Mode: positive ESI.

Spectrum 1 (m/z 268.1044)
153.0414 20 C5H5N4O2+
152.0571 100 C5H6N5O+
151.0593 6
150.0555 20 C8H8NO2+
137.0670 4
137.0466 16 C5H5N4O+
136.0623 52 C5H6N5+
135.0305 19 C5H3N4O+
117.0579 5
110.0342 5 C4H4N3O+
C10H14N5O4+; most likely C10H13N5O4 as [M+H]+. No structure assigned. Likely class: Purine nucleosides. (p = 0.97). Retention time: 25 s.
Candidates for C10H13N5O4 [M+H]+, with the chance of each: 2'-Deoxyguanosine, N=c1nc(O)c2ncn(C3CC(O)C(CO)O3)c2[nH]1, p=30%; Nc1nc(=O)c2ncn(C3OC(CO)CC3O)c2[nH]1, p=6%; none of these, p=64%

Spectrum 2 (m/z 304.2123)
304.2118 77 C15H30NO5+ (precursor)
286.2019 100 C15H28NO4+ loss of H2O
250.1795 58 C15H24NO2+ loss of 3 H2O
168.1392 38 C10H18NO+
162.0562 30
151.1113 24 C10H15O+
138.0921 29 C8H12NO+
112.0759 55 C6H10NO+
101.0600 23 C5H9O2+
84.0821 37
C15H30NO5+; most likely C15H29NO5 as [M+H]+. No structure assigned. Likely class: Fatty Acyls. (p = 0.98). Retention time: 184 s.
Candidates for C15H29NO5 [M+H]+, with the chance of each: O=C(O)CCCCCCCC(O)CNCCCCC(=O)O (in silico), p=11%; none of these, p=89%

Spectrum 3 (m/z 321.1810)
233.1648 11 C14H21N2O+ loss of C3H4O3
196.0977 21 C10H14NO3+
178.0864 42 C10H12NO2+
168.1022 85 C9H14NO2+
151.0950 13
150.0916 98 C9H12NO+
136.0766 79 C8H10NO+
126.0920 51 C7H12NO+
108.0815 100 C7H10N+
83.0870 26
C17H25N2O4+; most likely C17H24N2O4 as [M+H]+. No structure assigned. (p = 0.90). Retention time: 240 s.

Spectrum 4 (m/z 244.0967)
244.0976 20 C14H14NO3+ (precursor)
226.0851 11
217.1059 16
216.1017 100 C13H14NO2+ loss of CO
202.0851 14
201.0818 10
198.0907 22 C13H12NO+ loss of CH2O2
188.1072 9 C12H14NO+ loss of C2O2
174.0912 24 C11H12NO+ loss of C3H2O2
173.0844 29 C11H11NO+•
Best formula C14H13NO3 as [M+H]+; not identified further. Retention time: 255 s.

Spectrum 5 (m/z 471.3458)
203.1795 48 C15H23+
189.1638 100 C14H21+
187.1478 13 C14H19+
163.1477 23 C12H19+
161.1330 29 C12H17+
158.1180 37
147.1177 31 C11H15+
145.1011 14 C11H13+
133.1022 18 C10H13+
121.1015 22 C9H13+
C30H47O4+; most likely C30H46O4 as [M+H]+. No structure assigned. Likely class: Prenol lipids. (p = 0.92). Retention time: 280 s.

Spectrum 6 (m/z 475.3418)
473.3242 37
250.1780 40
189.1630 27 C14H21+
187.1484 41 C14H19+
177.1649 100 C13H21+
175.1491 23 C13H19+
173.1336 25 C13H17+
145.1013 24 C11H13+
133.1021 18 C10H13+
121.1018 28 C9H13+
Ion formula C29H47O5+; adduct and structure open. (p = 0.98). Retention time: 301 s.

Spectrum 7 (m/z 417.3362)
399.3235 33
381.3157 88 C27H41O+ loss of 2 H2O
251.1799 73
225.1647 36 C17H21+
183.1187 38
169.1006 57 C13H13+
157.1025 37 C12H13+
145.1012 69 C11H13+
143.0852 33 C11H11+
119.0855 100 C9H11+
Ion formula C27H45O3+; adduct and structure open. Likely class: Steroids and steroid derivatives. (p = 1.00). Retention time: 353 s.

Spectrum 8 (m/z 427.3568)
205.1585 69 C14H21O+
201.1635 77 C15H21+
189.1636 100 C14H21+
175.1480 98 C13H19+
173.1334 62 C13H17+
161.1332 96 C12H17+
147.1166 57 C11H15+
145.1023 62 C11H13+
133.1009 73 C10H13+
119.0861 60 C9H11+
Ion formula C29H47O2+; adduct and structure open. (p = 1.00). Retention time: 394 s.

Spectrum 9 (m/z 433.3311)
415.3166 10
398.3105 29
397.3099 100 C27H41O2+ loss of 2 H2O
303.2360 11
255.2111 9 C19H27+
227.1822 16
215.1797 12 C16H23+
213.1628 13
199.1503 10
145.1014 10 C11H13+
[M+H-H2O]+ of trihydroxycholestanoic acid (C27H46O5); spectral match. CC(CCCC(C)C1CCC2C3C(O)CC4CC(O)CCC4(C)C3CC(O)C12C)C(=O)O. Retention time: 394 s.

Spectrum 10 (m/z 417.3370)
400.3285 34
399.3268 100 C27H43O2+ loss of H2O
215.1813 41 C16H23+
161.1326 38 C12H17+
149.1331 31 C11H17+
147.1160 29
135.1173 30 C10H15+
133.1008 30 C10H13+
109.1010 27 C8H13+
95.0856 28 C7H11+
Ion formula C27H45O3+; adduct and structure open. Likely class: Steroids and steroid derivatives. (p = 1.00). Retention time: 414 s.

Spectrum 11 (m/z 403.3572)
386.3507 27
385.3461 100 C27H45O+ loss of H2O
229.1973 28
215.1779 27
161.1326 31 C12H17+
149.1313 27
147.1181 27 C11H15+
145.1013 23 C11H13+
133.1024 37 C10H13+
107.0868 22 C8H11+
Ion formula C27H47O2+; adduct and structure open. Likely class: Steroids and steroid derivatives. (p = 1.00). Retention time: 431 s.
Candidates, with the chance of each: CC(CO)CCCC(C)C1CCC2C3CCC4CC(O)CCC4(C)C3CC(O)C12C as [M+H-H2O]+ (in silico), p=7%; 26-hydroxycholesterol, CC(CO)CCCC(C)C1CCC2C3CC=C4CC(O)CCC4(C)C3CCC12C as [M+H]+, p=5%; none of these, p=88%

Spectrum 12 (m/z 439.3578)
204.1862 19
203.1807 100 C15H23+
201.1643 24 C15H21+
191.1800 34 C14H23+
189.1632 38 C14H21+
149.1334 23 C11H17+
147.1178 20 C11H15+
135.1179 21 C10H15+
121.1026 32
95.0875 17
Ion formula C30H47O2+; adduct and structure open. Likely class: Prenol lipids. (p = 1.00). Retention time: 466 s.

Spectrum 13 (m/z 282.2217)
282.2213 100 C20H28N+ (precursor)
211.1338 11
210.1301 4
161.1322 4 C12H17+
135.1073 4
134.0968 75 C9H12N+
Ion formula C20H28N+; adduct and structure open. (p = 1.00). Retention time: 492 s.
Candidates for C20H27N [M+H]+, with the chance of each: N-phenyl-4-(2,4,4-trimethylpentan-2-yl)aniline, CC(C)(C)CC(C)(C)c1ccc(Nc2ccccc2)cc1, p=26%; none of these, p=74%

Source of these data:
Organism: Rhinoceros unicornis
Mass spectrometer: maXis
Study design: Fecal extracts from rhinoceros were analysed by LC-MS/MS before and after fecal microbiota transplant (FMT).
Preparation in this study: Fecal samples extracted with standard methanol extraction; Bruker maXis Impact QTOF, C18 reversed-phase UHPLC, positive polarity LC-MS/MS.
Run details: extract: methanol; material: feces; method: maXis C18 UHPLC positive
Title: SD Zoo - Rhino FMT - Maxis
